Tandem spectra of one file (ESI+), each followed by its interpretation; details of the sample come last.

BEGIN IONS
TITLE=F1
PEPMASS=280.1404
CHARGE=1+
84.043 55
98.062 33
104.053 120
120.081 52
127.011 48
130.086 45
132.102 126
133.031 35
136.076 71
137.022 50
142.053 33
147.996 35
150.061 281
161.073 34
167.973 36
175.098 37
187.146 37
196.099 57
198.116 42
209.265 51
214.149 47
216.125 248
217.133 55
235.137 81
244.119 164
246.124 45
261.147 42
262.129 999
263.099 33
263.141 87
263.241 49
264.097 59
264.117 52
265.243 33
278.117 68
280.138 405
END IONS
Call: Likely formula C11H21NO7 ([M+H]+, ion C11H22NO7+). Observed at 25 s.
Ranked candidates for C11H21NO7 [M+H]+: 22% N-(1-Deoxy-1-fructosyl)valine, CC(C)C(NCC1(O)OC(CO)C(O)C1O)C(=O)O; 12% CC(C)C(NCC(=O)C(O)C(O)C(O)CO)C(=O)O; 9% N-(1-deoxy-fructopyranos-1-yl)-valine betaine, CC(C)C(NCC1(O)OCC(O)C(O)C1O)C(=O)O; 7% CC(C)C(NC(C=O)C(O)C(O)C(O)CO)C(=O)O; 50% other

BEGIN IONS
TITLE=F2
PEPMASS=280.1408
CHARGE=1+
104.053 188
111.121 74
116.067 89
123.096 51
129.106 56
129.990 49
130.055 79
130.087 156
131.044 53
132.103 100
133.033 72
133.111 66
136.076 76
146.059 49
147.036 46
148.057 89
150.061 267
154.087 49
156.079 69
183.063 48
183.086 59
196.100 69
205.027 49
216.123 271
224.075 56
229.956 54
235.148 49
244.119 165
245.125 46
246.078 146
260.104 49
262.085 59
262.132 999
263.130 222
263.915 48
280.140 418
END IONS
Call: Likely formula C11H21NO7 ([M+H]+, ion C11H22NO7+). Likely class: Carboxylic acids and derivatives. Observed at 27 s.
Ranked candidates for C11H21NO7 [M+H]+: 22% N-(1-Deoxy-1-fructosyl)valine, CC(C)C(NCC1(O)OC(CO)C(O)C1O)C(=O)O; 12% CC(C)C(NCC(=O)C(O)C(O)C(O)CO)C(=O)O; 9% N-(1-deoxy-fructopyranos-1-yl)-valine betaine, CC(C)C(NCC1(O)OCC(O)C(O)C1O)C(=O)O; 7% CC(C)C(NC(C=O)C(O)C(O)C(O)CO)C(=O)O; 50% other

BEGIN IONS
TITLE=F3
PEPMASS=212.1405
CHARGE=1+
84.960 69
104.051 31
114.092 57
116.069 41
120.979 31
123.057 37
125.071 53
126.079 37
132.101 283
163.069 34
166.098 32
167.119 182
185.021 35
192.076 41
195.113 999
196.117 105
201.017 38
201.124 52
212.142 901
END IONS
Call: Composition C10H18N3O2+; not identified further. Observed at 30 s.
Ranked candidates for C10H17N3O2 [M+H]+: 28% NCCCC1NC(=O)C2CCCN2C1=O; 72% other

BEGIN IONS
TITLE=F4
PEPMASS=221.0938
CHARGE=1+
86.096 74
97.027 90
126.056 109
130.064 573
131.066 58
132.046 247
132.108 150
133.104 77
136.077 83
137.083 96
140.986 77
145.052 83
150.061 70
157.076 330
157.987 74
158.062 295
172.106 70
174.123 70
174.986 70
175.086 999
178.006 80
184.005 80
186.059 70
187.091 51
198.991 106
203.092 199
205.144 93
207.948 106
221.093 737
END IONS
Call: Ion formula probably C11H13N2O3+. Observed at 30 s.

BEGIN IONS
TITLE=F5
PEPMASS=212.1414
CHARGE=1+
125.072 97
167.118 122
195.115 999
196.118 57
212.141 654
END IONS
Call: Composition C10H18N3O2+; not identified further. Observed at 38 s.
Ranked candidates: 17% O=C1C2CCCN2C(=O)C2CCCN12 as [M+NH4]+; 4% NCCCC1NC(=O)C2CCCN2C1=O as [M+H]+; 79% other

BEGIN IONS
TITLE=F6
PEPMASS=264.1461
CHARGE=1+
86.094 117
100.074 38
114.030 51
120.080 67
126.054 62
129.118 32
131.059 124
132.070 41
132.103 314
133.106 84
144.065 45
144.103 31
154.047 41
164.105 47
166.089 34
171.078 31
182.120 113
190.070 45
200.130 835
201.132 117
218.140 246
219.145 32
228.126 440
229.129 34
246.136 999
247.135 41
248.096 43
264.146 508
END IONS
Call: Likely formula C11H21NO6 ([M+H]+, ion C11H22NO6+). Likely class: Carboxylic acids and derivatives. Observed at 41 s.
Ranked candidates for C11H21NO6 [M+H]+: 19% CC(C)CC(NCC(=O)C(O)C(O)CO)C(=O)O; 11% CC(C)CC(NCC1(O)OCC(O)C1O)C(=O)O (in silico); 4% CCC(C)C(NCC(=O)C(O)C(O)CO)C(=O)O; 66% other

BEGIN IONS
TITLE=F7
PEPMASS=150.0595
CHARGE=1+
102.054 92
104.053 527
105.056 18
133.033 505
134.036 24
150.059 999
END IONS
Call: Methionine, CSCCC(N)C(=O)O; C5H11NO2S, [M+H]+. No standard was run. Likely class: Carboxylic acids and derivatives. Observed at 20 s.
Ranked candidates for C5H11NO2S [M+H]+: 91% Methionine, CSCCC(N)C(=O)O; 9% other

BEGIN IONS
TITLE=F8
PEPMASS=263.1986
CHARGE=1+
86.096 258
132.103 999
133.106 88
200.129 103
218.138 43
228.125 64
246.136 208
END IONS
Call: Composition C12H27N2O4+; not identified further. Observed at 22 s.

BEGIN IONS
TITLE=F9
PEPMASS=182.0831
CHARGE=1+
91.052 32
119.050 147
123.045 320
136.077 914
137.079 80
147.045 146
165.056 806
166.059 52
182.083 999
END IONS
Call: Putatively Tyrosine (C9H11NO3, [M+H]+): NC(Cc1ccc(O)cc1)C(=O)O. Class: Carboxylic acids and derivatives. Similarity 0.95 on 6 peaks. Observed at 21 s.

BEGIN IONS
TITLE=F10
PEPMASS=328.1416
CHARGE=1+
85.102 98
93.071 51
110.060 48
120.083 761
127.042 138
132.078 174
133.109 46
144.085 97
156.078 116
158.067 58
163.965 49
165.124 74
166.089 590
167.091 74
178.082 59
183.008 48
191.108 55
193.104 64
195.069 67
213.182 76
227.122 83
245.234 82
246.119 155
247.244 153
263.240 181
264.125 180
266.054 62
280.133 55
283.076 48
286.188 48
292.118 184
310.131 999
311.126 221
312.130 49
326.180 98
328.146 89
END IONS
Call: Likely formula C15H21NO7 ([M+H]+, ion C15H22NO7+). Observed at 39 s.

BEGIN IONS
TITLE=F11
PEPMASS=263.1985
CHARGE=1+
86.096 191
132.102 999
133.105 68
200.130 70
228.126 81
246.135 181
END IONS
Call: Composition C12H27N2O4+; not identified further. Observed at 23 s.

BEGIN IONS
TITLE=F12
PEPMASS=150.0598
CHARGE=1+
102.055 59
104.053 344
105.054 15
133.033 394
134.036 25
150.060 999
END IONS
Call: Methionine, CSCCC(N)C(=O)O; C5H11NO2S, [M+H]+. No standard was run. Likely class: Carboxylic acids and derivatives. Observed at 21 s.
Ranked candidates for C5H11NO2S [M+H]+: 91% Methionine, CSCCC(N)C(=O)O; 9% other

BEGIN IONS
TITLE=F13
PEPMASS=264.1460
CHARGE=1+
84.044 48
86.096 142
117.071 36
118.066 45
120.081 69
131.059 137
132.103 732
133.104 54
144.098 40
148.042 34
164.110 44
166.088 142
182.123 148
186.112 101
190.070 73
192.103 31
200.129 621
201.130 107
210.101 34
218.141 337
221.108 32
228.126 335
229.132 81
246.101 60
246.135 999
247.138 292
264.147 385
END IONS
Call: Likely formula C11H21NO6 ([M+H]+, ion C11H22NO6+). Likely class: Carboxylic acids and derivatives. Observed at 40 s.
Ranked candidates for C11H21NO6 [M+H]+: 19% CC(C)CC(NCC(=O)C(O)C(O)CO)C(=O)O; 11% CC(C)CC(NCC1(O)OCC(O)C1O)C(=O)O (in silico); 4% CCC(C)C(NCC(=O)C(O)C(O)CO)C(=O)O; 66% other

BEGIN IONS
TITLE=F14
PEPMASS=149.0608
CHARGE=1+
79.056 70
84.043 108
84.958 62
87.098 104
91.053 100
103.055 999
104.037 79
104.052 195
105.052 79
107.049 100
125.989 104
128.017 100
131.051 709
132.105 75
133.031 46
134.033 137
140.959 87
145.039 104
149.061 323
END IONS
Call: Likely formula C9H8O2 ([M+H]+, ion C9H9O2+). Observed at 37 s.

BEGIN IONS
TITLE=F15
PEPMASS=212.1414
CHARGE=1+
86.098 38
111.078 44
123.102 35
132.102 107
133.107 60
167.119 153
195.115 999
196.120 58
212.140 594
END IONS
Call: Composition C10H18N3O2+; not identified further. Observed at 31 s.
Ranked candidates for C10H17N3O2 [M+H]+: 28% NCCCC1NC(=O)C2CCCN2C1=O; 72% other

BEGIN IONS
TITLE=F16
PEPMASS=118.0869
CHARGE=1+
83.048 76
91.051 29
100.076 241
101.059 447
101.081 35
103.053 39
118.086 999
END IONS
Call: Composition C5H12NO2+; not identified further. Observed at 26 s.

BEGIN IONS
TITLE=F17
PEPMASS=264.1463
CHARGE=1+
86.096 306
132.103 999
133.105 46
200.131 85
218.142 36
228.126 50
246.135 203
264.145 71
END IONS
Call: Likely formula C11H21NO6 ([M+H]+, ion C11H22NO6+). Likely class: Carboxylic acids and derivatives. Observed at 21 s.
Ranked candidates for C11H21NO6 [M+H]+: 8% CC(C)CC(NCC(=O)C(O)C(O)CO)C(=O)O; 3% CC(C)CC(NC1OC(CO)C(O)C1O)C(=O)O (in silico); 3% CC(C)CC(NC(=O)CC(O)C(O)CO)C(=O)O (in silico); 86% other

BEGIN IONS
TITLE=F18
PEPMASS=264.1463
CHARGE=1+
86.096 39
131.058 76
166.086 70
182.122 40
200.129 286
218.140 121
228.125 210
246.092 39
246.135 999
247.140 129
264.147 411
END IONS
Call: Likely formula C11H21NO6 ([M+H]+, ion C11H22NO6+). Likely class: Carboxylic acids and derivatives. Observed at 43 s.
Ranked candidates for C11H21NO6 [M+H]+: 19% CC(C)CC(NCC(=O)C(O)C(O)CO)C(=O)O; 11% CC(C)CC(NCC1(O)OCC(O)C1O)C(=O)O (in silico); 4% CCC(C)C(NCC(=O)C(O)C(O)CO)C(=O)O; 66% other

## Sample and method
Organism or sample type: Mus musculus
Mass spectrometer: maXis
Preparation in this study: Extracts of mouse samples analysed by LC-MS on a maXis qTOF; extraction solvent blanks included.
Genotype: Rag1 knockout
Model: MUP-uPA
Dataset: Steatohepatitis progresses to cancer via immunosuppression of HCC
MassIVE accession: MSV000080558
